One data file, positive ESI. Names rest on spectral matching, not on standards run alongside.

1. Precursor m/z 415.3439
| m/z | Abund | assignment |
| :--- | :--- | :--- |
| 415.3490 | 48 |  |
| 397.3293 | 6 | C24H45O4+ (loss of H2O) |
| 397.2924 | 14 |  |
| 327.2130 | 23 |  |
| 298.1786 | 16 |  |
| 271.0692 | 14 |  |
| 263.1427 | 6 |  |
| 255.2315 | 55 | C16H31O2+ |
| 237.2201 | 49 | C16H29O+ |
| 227.2022 | 33 |  |
| 223.1300 | 7 | C13H19O3+ |
| 209.1883 | 7 | C14H25O+ |
| 197.0966 | 12 |  |
| 196.0940 | 7 |  |
| 171.1367 | 18 | C10H19O2+ |
| 167.1411 | 6 | C11H19O+ |
| 163.1476 | 33 | C12H19+ |
| 161.0798 | 16 | C7H13O4+ |
| 157.1215 | 20 | C9H17O2+ |
| 153.1270 | 76 | C10H17O+ |
| 143.1055 | 100 | C8H15O2+ |
| 137.1304 | 13 |  |
| 137.0414 | 19 |  |
| 136.0373 | 36 |  |
| 135.1159 | 7 | C10H15+ |
| 134.8188 | 18 |  |
| 129.0898 | 36 | C7H13O2+ |
| 125.0945 | 62 | C8H13O+ |
| 121.0983 | 6 |  |
| 111.1152 | 11 | C8H15+ |
| 99.1145 | 19 |  |
| 97.1012 | 30 | C7H13+ |
| 97.0612 | 13 |  |
| 83.0934 | 8 |  |
| 67.0522 | 36 |  |
| 57.0678 | 32 |  |
Interpretation: Ion formula probably C24H47O5+. Confidence 0.60. Observed at 9.3 min.

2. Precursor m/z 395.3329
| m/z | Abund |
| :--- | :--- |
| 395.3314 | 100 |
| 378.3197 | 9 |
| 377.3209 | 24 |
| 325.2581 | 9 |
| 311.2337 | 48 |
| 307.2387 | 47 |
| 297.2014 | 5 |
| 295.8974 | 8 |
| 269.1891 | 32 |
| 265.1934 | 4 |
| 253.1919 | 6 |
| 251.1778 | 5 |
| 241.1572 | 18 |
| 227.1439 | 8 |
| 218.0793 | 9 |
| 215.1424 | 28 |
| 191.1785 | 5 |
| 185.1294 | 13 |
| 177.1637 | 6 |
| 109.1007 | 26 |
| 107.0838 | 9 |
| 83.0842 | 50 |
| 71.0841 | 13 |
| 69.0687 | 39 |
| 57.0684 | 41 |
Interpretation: Unassigned. Observed at 9.5 min.

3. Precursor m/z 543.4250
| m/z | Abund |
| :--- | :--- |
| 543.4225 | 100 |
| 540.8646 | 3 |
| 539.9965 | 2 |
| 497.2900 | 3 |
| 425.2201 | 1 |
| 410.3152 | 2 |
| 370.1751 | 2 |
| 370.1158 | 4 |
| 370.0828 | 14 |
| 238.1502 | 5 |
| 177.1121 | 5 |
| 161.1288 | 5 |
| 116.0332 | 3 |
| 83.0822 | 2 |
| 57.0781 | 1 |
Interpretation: No confident match or formula. Observed at 9.4 min.

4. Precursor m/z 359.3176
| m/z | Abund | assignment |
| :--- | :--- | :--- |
| 341.3037 | 17 | C21H41O3+ (loss of H2O) |
| 285.2773 | 3 |  |
| 193.1912 | 4 |  |
| 137.1318 | 3 | C10H17+ |
| 123.1155 | 6 | C9H15+ |
| 111.1156 | 12 | C8H15+ |
| 109.0994 | 17 | C8H13+ |
| 97.0994 | 17 |  |
| 97.0625 | 2 |  |
| 96.0866 | 2 |  |
| 95.0840 | 43 | C7H11+ |
| 93.0686 | 5 | C7H9+ |
| 85.1002 | 36 | C6H13+ |
| 83.0843 | 19 | C6H11+ |
| 81.0690 | 26 | C6H9+ |
| 75.0426 | 2 | C3H7O2+ |
| 71.0844 | 46 | C5H11+ |
| 69.0683 | 13 |  |
| 67.0525 | 15 |  |
| 57.0687 | 100 | C4H9+ |
| 57.0315 | 4 |  |
| 43.0527 | 10 |  |
Interpretation: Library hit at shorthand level: MG 18:0 | C21H42O4 | [M+H]+. Branching and the place of the chain on the backbone are not determined. Observed at 9.1 min.

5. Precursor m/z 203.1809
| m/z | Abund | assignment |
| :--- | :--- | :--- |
| 203.1789 | 6 | C15H23+ precursor |
| 161.1310 | 17 | C12H17+ (loss of C3H6) |
| 159.1160 | 33 | C12H15+ (loss of C3H8) |
| 147.1145 | 43 |  |
| 138.8821 | 8 |  |
| 123.1216 | 25 |  |
| 121.1010 | 2 |  |
| 119.0851 | 11 | C9H11+ (loss of C6H12) |
| 107.0840 | 49 | C8H11+ (loss of C7H12) |
| 105.0686 | 100 | C8H9+ (loss of C7H14) |
| 93.0682 | 25 | C7H9+ |
| 83.0831 | 13 |  |
| 81.0688 | 12 | C6H9+ |
| 79.0526 | 10 |  |
| 67.0546 | 10 | C5H7+ |
| 55.0518 | 2 |  |
Interpretation: Ion formula C15H23+; adduct and structure open. Confidence 1.00. Observed at 9.3 min.

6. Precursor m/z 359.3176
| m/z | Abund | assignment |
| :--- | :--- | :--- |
| 342.3076 | 2 |  |
| 341.3043 | 100 | C21H41O3+ (loss of H2O) |
| 285.2785 | 8 | C18H37O2+ (loss of C3H6O2) |
| 267.2682 | 29 | C18H35O+ (loss of C3H8O3) |
| 249.2577 | 4 | C18H33+ |
| 193.1919 | 3 |  |
| 153.1614 | 3 |  |
| 151.1450 | 3 |  |
| 137.1330 | 3 |  |
| 123.1156 | 10 | C9H15+ |
| 111.1157 | 8 | C8H15+ |
| 109.1003 | 10 | C8H13+ |
| 97.0994 | 16 |  |
| 95.0855 | 8 | C7H11+ |
| 85.1003 | 9 | C6H13+ |
| 83.0852 | 11 | C6H11+ |
| 81.0690 | 7 | C6H9+ |
| 71.0845 | 7 | C5H11+ |
| 57.0684 | 11 | C4H9+ |
Interpretation: [M+H]+ of C21H42O4. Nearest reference: MG 18:0; the fit is partial. Observed at 9.2 min.

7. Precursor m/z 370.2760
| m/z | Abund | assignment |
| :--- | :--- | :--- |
| 370.2736 | 100 | C24H36NO2+ precursor |
| 352.2637 | 11 |  |
| 300.1928 | 4 | C19H26NO2+ (loss of C5H10) |
| 299.2016 | 12 |  |
| 282.1841 | 4 | C19H24NO+ (loss of C5H12O) |
| 254.1547 | 6 |  |
| 245.1898 | 5 | C17H25O+ |
| 232.1340 | 5 |  |
| 230.1174 | 4 | C14H16NO2+ |
| 219.2090 | 15 | C16H27+ |
| 218.1157 | 4 | C13H16NO2+ |
| 205.1942 | 5 | C15H25+ |
| 204.1358 | 4 | C13H18NO+ |
| 204.0994 | 7 | C12H14NO2+ |
| 203.1792 | 10 | C15H23+ |
| 192.1018 | 7 | C11H14NO2+ |
| 187.1486 | 4 |  |
| 178.0855 | 7 | C10H12NO2+ |
| 166.0877 | 7 |  |
| 157.0999 | 4 | C12H13+ |
| 152.0694 | 71 | C8H10NO2+ |
| 151.1455 | 6 |  |
| 150.0894 | 5 | C9H12NO+ |
| 149.1332 | 5 |  |
| 147.0808 | 8 |  |
| 138.0895 | 8 | C8H12NO+ |
| 138.0528 | 4 |  |
| 124.0744 | 14 | C7H10NO+ |
| 123.1146 | 6 |  |
| 117.0532 | 4 |  |
| 97.0999 | 4 | C7H13+ |
| 93.0684 | 3 | C7H9+ |
| 83.0848 | 7 | C6H11+ |
| 71.0843 | 4 | C5H11+ |
| 69.0685 | 4 | C5H9+ |
| 59.0480 | 6 | C3H7O+ |
Interpretation: Ion formula C24H36NO2+; adduct and structure open. Confidence 0.93. Observed at 9.6 min.

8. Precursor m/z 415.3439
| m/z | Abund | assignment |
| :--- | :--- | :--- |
| 365.2506 | 11 |  |
| 315.1485 | 10 |  |
| 219.2095 | 29 | C16H27+ |
| 191.1788 | 34 | C14H23+ |
| 181.1584 | 10 | C12H21O+ |
| 179.1044 | 14 | C11H15O2+ |
| 171.1376 | 13 | C10H19O2+ |
| 163.1470 | 38 | C12H19+ |
| 154.0854 | 10 |  |
| 153.1264 | 43 | C10H17O+ |
| 149.1331 | 36 |  |
| 143.1056 | 31 | C8H15O2+ |
| 138.0606 | 15 |  |
| 135.1155 | 45 | C10H15+ |
| 125.1321 | 11 | C9H17+ |
| 125.0948 | 77 | C8H13O+ |
| 123.1179 | 11 |  |
| 121.0993 | 20 | C9H13+ |
| 113.0949 | 11 | C7H13O+ |
| 109.1006 | 22 | C8H13+ |
| 107.0839 | 32 | C8H11+ |
| 99.0799 | 14 | C6H11O+ |
| 97.0996 | 100 | C7H13+ |
| 97.0643 | 20 | C6H9O+ |
| 96.0875 | 10 |  |
| 93.0683 | 28 | C7H9+ |
| 87.0441 | 10 | C4H7O2+ |
| 85.1007 | 31 | C6H13+ |
| 83.0844 | 31 | C6H11+ |
| 81.0688 | 23 | C6H9+ |
| 79.0536 | 14 | C6H7+ |
| 71.0842 | 21 | C5H11+ |
| 69.0679 | 35 |  |
| 57.0682 | 25 |  |
| 55.0529 | 51 | C4H7+ |
| 43.0161 | 10 |  |
Interpretation: Ion formula C24H47O5+; adduct and structure open. Confidence 0.94. Observed at 9.3 min.

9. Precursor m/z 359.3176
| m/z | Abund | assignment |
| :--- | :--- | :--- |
| 341.3045 | 25 | C21H41O3+ (loss of H2O) |
| 285.2753 | 5 | C18H37O2+ (loss of C3H6O2) |
| 268.2694 | 4 |  |
| 254.8718 | 7 |  |
| 209.1889 | 15 |  |
| 206.8409 | 2 |  |
| 153.1270 | 6 |  |
| 151.1449 | 7 |  |
| 137.1311 | 5 | C10H17+ |
| 123.1158 | 23 | C9H15+ |
| 109.1005 | 17 | C8H13+ |
| 97.1001 | 21 | C7H13+ |
| 95.0848 | 42 | C7H11+ |
| 89.0711 | 2 |  |
| 89.0600 | 6 |  |
| 85.1003 | 34 | C6H13+ |
| 83.0852 | 33 | C6H11+ |
| 81.0694 | 43 | C6H9+ |
| 71.0845 | 100 | C5H11+ |
| 69.0690 | 17 | C5H9+ |
| 69.0332 | 4 |  |
| 67.0827 | 5 |  |
| 67.0526 | 13 |  |
| 57.0686 | 96 | C4H9+ |
| 43.0532 | 12 |  |
| 41.0371 | 10 |  |
Interpretation: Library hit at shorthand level: MG 18:0 | C21H42O4 | [M+H]+. Observed at 9.2 min.

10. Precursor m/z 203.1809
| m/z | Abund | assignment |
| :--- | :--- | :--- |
| 117.0693 | 3 |  |
| 106.0766 | 20 | C8H10+• |
| 105.0689 | 95 | C8H9+ (loss of C7H14) |
| 93.0682 | 20 | C7H9+ |
| 91.0530 | 87 | C7H7+ |
| 81.0687 | 58 | C6H9+ |
| 79.0526 | 10 |  |
| 77.0374 | 100 | C6H5+ |
| 67.0524 | 47 |  |
| 55.0526 | 55 |  |
| 42.9685 | 4 |  |
Interpretation: Ion formula C15H23+; adduct and structure open. Confidence 1.00. Observed at 9.3 min.

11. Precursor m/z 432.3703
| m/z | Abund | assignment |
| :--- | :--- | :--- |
| 415.6875 | 4 |  |
| 415.4898 | 3 |  |
| 415.3419 | 28 |  |
| 398.3335 | 3 |  |
| 397.3302 | 18 | C24H45O4+ (loss of H2O + NH3) |
| 379.3256 | 5 |  |
| 256.1671 | 3 |  |
| 255.2311 | 66 | C16H31O2+ |
| 245.2101 | 3 |  |
| 237.2220 | 9 |  |
| 228.1182 | 3 |  |
| 227.2004 | 39 | C14H27O2+ |
| 219.8588 | 3 |  |
| 219.2105 | 10 | C16H27+ |
| 209.1891 | 7 | C14H25O+ |
| 191.1774 | 4 |  |
| 189.1476 | 16 | C10H21O3+ |
| 171.1371 | 41 | C10H19O2+ |
| 163.1446 | 10 |  |
| 161.1155 | 20 | C8H17O3+ |
| 153.1271 | 6 | C10H17O+ |
| 143.1056 | 100 | C8H15O2+ |
| 140.1518 | 7 |  |
| 135.1160 | 6 | C10H15+ |
| 125.0948 | 44 | C8H13O+ |
| 123.1147 | 2 |  |
| 115.0736 | 10 | C6H11O2+ |
| 111.0790 | 6 | C7H11O+ |
| 107.0861 | 3 |  |
| 97.0987 | 6 |  |
| 95.0835 | 5 |  |
| 71.0839 | 8 |  |
| 69.0677 | 5 |  |
| 67.0518 | 4 |  |
| 57.0319 | 2 |  |
| 41.0371 | 2 |  |
Interpretation: Ion C24H50NO5+, likely [M+NH4]+ of C24H46O5; structure open. Confidence 0.91. Observed at 9.2 min.

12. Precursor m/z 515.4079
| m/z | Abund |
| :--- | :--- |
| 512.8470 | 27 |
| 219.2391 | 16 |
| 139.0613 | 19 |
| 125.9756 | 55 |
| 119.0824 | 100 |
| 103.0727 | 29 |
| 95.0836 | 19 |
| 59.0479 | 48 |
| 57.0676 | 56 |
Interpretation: No confident match or formula. Observed at 9.2 min.

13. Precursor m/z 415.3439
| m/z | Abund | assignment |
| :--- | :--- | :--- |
| 237.2202 | 15 | C16H29O+ |
| 219.2094 | 24 | C16H27+ |
| 209.1894 | 7 | C14H25O+ |
| 191.1791 | 26 | C14H23+ |
| 171.1376 | 10 | C10H19O2+ |
| 167.1417 | 7 | C11H19O+ |
| 163.1481 | 9 | C12H19+ |
| 153.1270 | 31 | C10H17O+ |
| 149.1313 | 10 | C11H17+ |
| 143.1054 | 34 | C8H15O2+ |
| 139.1110 | 13 | C9H15O+ |
| 137.1311 | 12 | C10H17+ |
| 135.1160 | 39 | C10H15+ |
| 129.0902 | 7 | C7H13O2+ |
| 125.0947 | 100 | C8H13O+ |
| 123.1143 | 9 |  |
| 121.1003 | 10 | C9H13+ |
| 111.0798 | 5 | C7H11O+ |
| 109.1001 | 15 | C8H13+ |
| 107.0836 | 14 |  |
| 99.0428 | 7 | C5H7O2+ |
| 97.0999 | 71 | C7H13+ |
| 97.0635 | 8 | C6H9O+ |
| 95.0836 | 7 |  |
| 85.0999 | 12 | C6H13+ |
| 83.0846 | 39 | C6H11+ |
| 81.0687 | 15 | C6H9+ |
| 71.0842 | 20 | C5H11+ |
| 71.0487 | 6 | C4H7O+ |
| 69.0684 | 18 | C5H9+ |
| 66.0489 | 5 |  |
| 57.0693 | 17 | C4H9+ |
| 57.0331 | 5 | C3H5O+ |
| 55.0531 | 13 | C4H7+ |
| 43.0164 | 10 |  |
| 41.0369 | 7 |  |
Interpretation: Ion formula C24H47O5+; adduct and structure open. Class: Fatty Acyls. Confidence 0.94. May be an in-source fragment of scan 11. Observed at 9.2 min.

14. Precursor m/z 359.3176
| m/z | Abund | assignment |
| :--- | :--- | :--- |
| 341.3045 | 100 | C21H41O3+ (loss of H2O) |
| 285.2779 | 11 | C18H37O2+ (loss of C3H6O2) |
| 267.2687 | 27 |  |
| 249.2562 | 4 | C18H33+ |
| 179.1783 | 3 | C13H23+ |
| 137.1322 | 7 | C10H17+ |
| 123.1161 | 6 | C9H15+ |
| 111.1157 | 5 | C8H15+ |
| 109.0998 | 14 | C8H13+ |
| 97.1001 | 16 | C7H13+ |
| 95.0838 | 19 |  |
| 85.0995 | 9 |  |
| 83.0848 | 12 | C6H11+ |
| 81.0690 | 7 | C6H9+ |
| 71.0843 | 13 | C5H11+ |
| 69.0678 | 2 |  |
| 67.0533 | 3 | C5H7+ |
| 57.0684 | 13 |  |
| 57.0316 | 3 |  |
Interpretation: MG 18:0, C21H42O4, [M+H]+ (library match). Observed at 9.1 min.

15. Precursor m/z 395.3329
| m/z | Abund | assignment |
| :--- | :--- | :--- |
| 395.3306 | 100 | C28H43O+ precursor |
| 377.3181 | 30 | C28H41+ (loss of H2O) |
| 335.2726 | 2 | C25H35+ (loss of C3H8O) |
| 311.2349 | 21 | C22H31O+ (loss of C6H12) |
| 307.2396 | 4 | C23H31+ (loss of C5H12O) |
| 298.1786 | 5 |  |
| 294.0096 | 2 |  |
| 293.2238 | 6 | C22H29+ |
| 291.2118 | 2 |  |
| 279.2126 | 3 |  |
| 271.2038 | 4 | C19H27O+ |
| 269.1876 | 12 | C19H25O+ |
| 255.1699 | 2 |  |
| 253.1947 | 12 | C19H25+ |
| 251.1779 | 7 | C19H23+ |
| 231.2103 | 3 | C17H27+ |
| 227.1418 | 2 | C16H19O+ |
| 217.1602 | 2 |  |
| 213.1628 | 3 | C16H21+ |
| 211.1476 | 2 | C16H19+ |
| 203.1792 | 3 | C15H23+ |
| 198.1361 | 2 |  |
| 195.1171 | 3 |  |
| 191.1805 | 3 |  |
| 187.1476 | 6 | C14H19+ |
| 165.1649 | 3 |  |
| 163.1456 | 2 |  |
| 125.1313 | 24 | C9H17+ |
| 123.1145 | 2 |  |
| 109.1001 | 7 | C8H13+ |
| 85.0989 | 3 |  |
| 83.0844 | 32 | C6H11+ |
| 71.0842 | 3 | C5H11+ |
| 69.0685 | 39 | C5H9+ |
| 67.0524 | 4 |  |
| 57.0687 | 11 | C4H9+ |
Interpretation: Ion formula C28H43O+; adduct and structure open. Confidence 1.00. Observed at 9.4 min.
Possible structures (probability): CC(C)C(C)C=CC(C)C1CC=C2C3=C(CCC21C)C1(C)CCC(O)CC1=CC3 as [M+H]+ (27%); Cerevisterol, CC(C)C(C)C=CC(C)C1CCC2C3=CC(O)C4(O)CC(O)CCC4(C)C3CCC21C as [M+H-2H2O]+ (5%); Ergosta-4,6,8,22E-tetraen-11beta-OL, CC(C)C(C)C=CC(C)C1CCC2C3=C(C(O)CC21C)C1(C)CCCC=C1C=C3 as [M+H]+ (4%); 5,6-Epoxyergosterol, CC(C)C(C)C=CC(C)C1CCC2C3=CC4OC45CC(O)CCC5(C)C3CCC21C as [M+H-H2O]+ (3%); something else (61%)

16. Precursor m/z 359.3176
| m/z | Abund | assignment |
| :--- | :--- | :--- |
| 109.0998 | 6 | C8H13+ |
| 95.0853 | 11 | C7H11+ |
| 93.0684 | 4 |  |
| 85.1003 | 8 | C6H13+ |
| 83.0843 | 6 | C6H11+ |
| 83.0479 | 3 |  |
| 81.0690 | 16 | C6H9+ |
| 71.0847 | 19 | C5H11+ |
| 69.0683 | 10 |  |
| 67.0529 | 17 | C5H7+ |
| 57.0685 | 100 | C4H9+ |
| 57.0326 | 4 | C3H5O+ |
| 55.0526 | 4 |  |
| 43.0531 | 61 | C3H7+ |
| 43.0171 | 3 |  |
| 41.0373 | 7 | C3H5+ |
Interpretation: Ion C21H43O4+, likely [M+H]+ of C21H42O4; structure open. Confidence 0.99. Observed at 9.2 min.

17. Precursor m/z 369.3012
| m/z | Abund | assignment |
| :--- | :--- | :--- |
| 369.2982 | 100 | C22H41O4+ precursor |
| 367.4533 | 2 |  |
| 323.1164 | 2 |  |
| 285.2811 | 2 |  |
| 267.2683 | 4 | C18H35O+ |
| 252.1424 | 1 |  |
| 230.1530 | 7 |  |
| 218.2017 | 13 | C16H26+• |
| 204.1012 | 2 |  |
| 180.1000 | 7 |  |
| 178.0858 | 9 |  |
| 164.1031 | 2 |  |
| 159.0414 | 8 |  |
| 152.0691 | 52 |  |
| 124.0744 | 6 |  |
| 109.1032 | 14 |  |
| 97.1006 | 16 | C7H13+ |
| 95.0840 | 41 | C7H11+ |
| 85.1001 | 34 | C6H13+ |
| 83.0836 | 28 |  |
| 81.0689 | 7 | C6H9+ |
| 79.0528 | 4 | C6H7+ |
| 71.0844 | 30 | C5H11+ |
| 69.0679 | 9 |  |
| 58.0711 | 3 |  |
| 57.0688 | 56 | C4H9+ |
| 55.0536 | 19 | C4H7+ |
| 45.0332 | 11 | C2H5O+ |
Interpretation: Ion formula C22H41O4+; adduct and structure open. Confidence 0.96. Observed at 9.6 min.
Possible structures for C22H40O4 [M+H]+ (probability): [(3S)-2-oxooxolan-3-yl] octadecanoate, CCCCCCCCCCCCCCCCCC(=O)OC1CCOC1=O (10%); something else (90%)

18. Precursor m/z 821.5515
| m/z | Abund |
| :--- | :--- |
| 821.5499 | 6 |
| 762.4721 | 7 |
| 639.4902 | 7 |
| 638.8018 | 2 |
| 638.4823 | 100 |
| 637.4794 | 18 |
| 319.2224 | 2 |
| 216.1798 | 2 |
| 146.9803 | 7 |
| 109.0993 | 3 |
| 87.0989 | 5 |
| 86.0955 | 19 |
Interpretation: Unknown. Observed at 9.4 min.

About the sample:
Organism or sample type: Aspergillus parvulus
Mass spectrometer: 6545 Q-TOF LC/MS
Setting: agar plate screening
Medium: malt extract autolysate agar (Oxoid)
Strain: IBT 22039
Project: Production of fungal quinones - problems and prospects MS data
